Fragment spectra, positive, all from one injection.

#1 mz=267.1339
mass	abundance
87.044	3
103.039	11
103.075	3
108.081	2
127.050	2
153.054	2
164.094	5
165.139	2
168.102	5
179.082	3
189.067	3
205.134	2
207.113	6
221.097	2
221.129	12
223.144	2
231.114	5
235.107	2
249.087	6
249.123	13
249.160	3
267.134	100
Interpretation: Best ion formula, uncertain: C13H19N2O4+. Confidence 0.82. tR 2.6 min.
Annotated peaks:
  87.044 C4H7O2+
  103.039 C4H7O3+
  103.075 C5H11O2+
  108.081 C7H10N+
  127.050 C5H7N2O2+
  153.054 C8H9O3+
  164.094 C9H12N2O+•
  165.139 C10H17N2+
  168.102 C9H14NO2+ loss of C4H5NO2
  179.082 C9H11N2O2+ loss of C4H8O2
  205.134 C12H17N2O+ loss of CH2O3
  207.113 C11H15N2O2+ loss of C2H4O2
  221.129 C12H17N2O2+ loss of CH2O2
  223.144 C12H19N2O2+ loss of CO2
  235.107 C12H15N2O3+ loss of CH4O
  249.123 C13H17N2O3+ loss of H2O
  267.134 precursor

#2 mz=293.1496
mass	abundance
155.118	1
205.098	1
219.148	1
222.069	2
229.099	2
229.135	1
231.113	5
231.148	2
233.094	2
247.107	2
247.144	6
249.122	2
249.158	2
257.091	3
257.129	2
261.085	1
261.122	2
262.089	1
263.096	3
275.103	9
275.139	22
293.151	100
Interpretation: Ion formula C15H21N2O4+; adduct and structure open. Confidence 0.99. tR 2.6 min.
Annotated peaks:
  155.118 C8H15N2O+
  205.098 C11H13N2O2+ loss of C4H8O2
  231.113 C13H15N2O2+ loss of C2H6O2
  231.148 C14H19N2O+ loss of CH2O3
  247.107 C13H15N2O3+ loss of C2H6O
  247.144 C14H19N2O2+ loss of CH2O2
  249.122 C13H17N2O3+ loss of C2H4O
  257.129 C15H17N2O2+ loss of 2 H2O
  275.139 C15H19N2O3+ loss of H2O
  293.151 precursor

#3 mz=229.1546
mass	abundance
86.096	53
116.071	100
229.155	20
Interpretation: C11H21N2O3+; most likely C11H20N2O3 as [M+H]+. No structure assigned. Class: Carboxylic acids and derivatives. Confidence 0.99. tR 2.7 min.
Ranked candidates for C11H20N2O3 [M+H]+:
  13% Leucylproline, CC(C)CC(N)C(=O)N1CCCC1C(=O)O
  11% H-Ile-Pro-OH, CCC(C)C(N)C(=O)N1CCCC1C(=O)O
  76% something else
Annotated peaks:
  86.096 C5H12N+
  116.071 C5H10NO2+
  229.155 precursor

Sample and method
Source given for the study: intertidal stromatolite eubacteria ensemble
Instrument: Q Exactive
Setting: stromatolite barrage pool
Material: pool water (dissolved organic matter)
Site: S8
Method: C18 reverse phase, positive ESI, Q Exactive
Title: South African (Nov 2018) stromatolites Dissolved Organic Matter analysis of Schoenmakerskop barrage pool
